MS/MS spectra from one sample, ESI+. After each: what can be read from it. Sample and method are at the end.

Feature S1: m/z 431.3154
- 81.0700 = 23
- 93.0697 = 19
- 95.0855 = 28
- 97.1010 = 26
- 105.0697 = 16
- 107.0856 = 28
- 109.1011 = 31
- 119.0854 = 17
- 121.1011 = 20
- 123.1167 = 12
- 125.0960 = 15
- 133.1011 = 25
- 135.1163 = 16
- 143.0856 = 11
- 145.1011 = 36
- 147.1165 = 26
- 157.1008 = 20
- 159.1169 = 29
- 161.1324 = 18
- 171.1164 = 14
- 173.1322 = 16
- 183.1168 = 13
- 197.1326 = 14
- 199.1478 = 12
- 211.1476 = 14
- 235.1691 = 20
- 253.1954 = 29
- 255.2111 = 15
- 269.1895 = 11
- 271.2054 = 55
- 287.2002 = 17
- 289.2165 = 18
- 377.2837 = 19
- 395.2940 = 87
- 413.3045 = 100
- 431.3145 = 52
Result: The ion is C27H43O4+. tR 5.3 min.
Peaks: 81.0700 C6H9+; 93.0697 C7H9+; 95.0855 C7H11+; 97.1010 C7H13+; 105.0697 C8H9+; 107.0856 C8H11+; 109.1011 C8H13+; 119.0854 C9H11+; 123.1167 C9H15+; 125.0960 C8H13O+; 133.1011 C10H13+; 135.1163 C10H15+; 143.0856 C11H11+; 145.1011 C11H13+; 147.1165 C11H15+; 157.1008 C12H13+; 159.1169 C12H15+; 161.1324 C12H17+; 171.1164 C13H15+; 173.1322 C13H17+; 183.1168 C14H15+; 197.1326 C15H17+; 199.1478 C15H19+; 211.1476 C16H19+; 235.1691 C15H23O2+; 253.1954 C19H25+; 255.2111 C19H27+; 269.1895 C19H25O+; 271.2054 C19H27O+; 287.2002 C19H27O2+; 289.2165 C19H29O2+; 377.2837 C27H37O+; 395.2940 C27H39O2+; 413.3045 C27H41O3+; 431.3145 C27H43O4+ (precursor)

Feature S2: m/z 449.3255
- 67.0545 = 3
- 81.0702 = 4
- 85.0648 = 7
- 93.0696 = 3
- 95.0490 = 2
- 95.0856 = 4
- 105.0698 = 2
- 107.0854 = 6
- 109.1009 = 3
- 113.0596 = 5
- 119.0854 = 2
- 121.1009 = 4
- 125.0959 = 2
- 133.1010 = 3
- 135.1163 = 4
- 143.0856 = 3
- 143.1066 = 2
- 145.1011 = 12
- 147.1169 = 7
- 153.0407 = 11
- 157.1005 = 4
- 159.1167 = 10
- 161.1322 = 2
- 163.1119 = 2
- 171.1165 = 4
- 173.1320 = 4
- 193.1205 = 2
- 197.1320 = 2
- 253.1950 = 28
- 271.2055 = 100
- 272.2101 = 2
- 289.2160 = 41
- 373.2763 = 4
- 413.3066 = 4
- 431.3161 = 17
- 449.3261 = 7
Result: The ion is C27H45O5+. Likely class: Steroids and steroid derivatives. tR 5.3 min.
Peaks: 85.0648 C5H9O+; 95.0856 C7H11+; 107.0854 C8H11+; 113.0596 C6H9O2+; 145.1011 C11H13+; 147.1169 C11H15+; 159.1167 C12H15+; 271.2055 C19H27O+; 289.2160 C19H29O2+; 431.3161 C27H43O4+; 449.3261 C27H45O5+ (precursor)

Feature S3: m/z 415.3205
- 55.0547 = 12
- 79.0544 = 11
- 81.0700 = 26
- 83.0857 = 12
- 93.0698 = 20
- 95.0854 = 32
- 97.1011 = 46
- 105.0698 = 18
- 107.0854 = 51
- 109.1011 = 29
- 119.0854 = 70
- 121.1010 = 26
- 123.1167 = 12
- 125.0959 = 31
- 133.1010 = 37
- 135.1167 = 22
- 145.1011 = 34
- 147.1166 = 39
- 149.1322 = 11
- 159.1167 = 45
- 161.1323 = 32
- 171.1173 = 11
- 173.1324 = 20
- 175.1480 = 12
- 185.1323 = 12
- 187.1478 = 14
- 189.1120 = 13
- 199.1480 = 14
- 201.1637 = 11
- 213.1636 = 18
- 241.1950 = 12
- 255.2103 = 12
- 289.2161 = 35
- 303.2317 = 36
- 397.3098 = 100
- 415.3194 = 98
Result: The ion is C27H43O3+. tR 5.3 min.
Peaks: 55.0547 C4H7+; 79.0544 C6H7+; 81.0700 C6H9+; 83.0857 C6H11+; 93.0698 C7H9+; 95.0854 C7H11+; 97.1011 C7H13+; 105.0698 C8H9+; 107.0854 C8H11+; 109.1011 C8H13+; 119.0854 C9H11+; 123.1167 C9H15+; 125.0959 C8H13O+; 133.1010 C10H13+; 135.1167 C10H15+; 145.1011 C11H13+; 147.1166 C11H15+; 149.1322 C11H17+; 159.1167 C12H15+; 161.1323 C12H17+; 171.1173 C13H15+; 173.1324 C13H17+; 175.1480 C13H19+; 185.1323 C14H17+; 187.1478 C14H19+; 199.1480 C15H19+; 201.1637 C15H21+; 213.1636 C16H21+; 241.1950 C18H25+; 255.2103 C19H27+; 289.2161 C19H29O2+; 303.2317 C20H31O2+; 397.3098 C27H41O2+; 415.3194 C27H43O3+ (precursor)

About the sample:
Source given for the study: environmental samples
Instrument: Q Exactive
This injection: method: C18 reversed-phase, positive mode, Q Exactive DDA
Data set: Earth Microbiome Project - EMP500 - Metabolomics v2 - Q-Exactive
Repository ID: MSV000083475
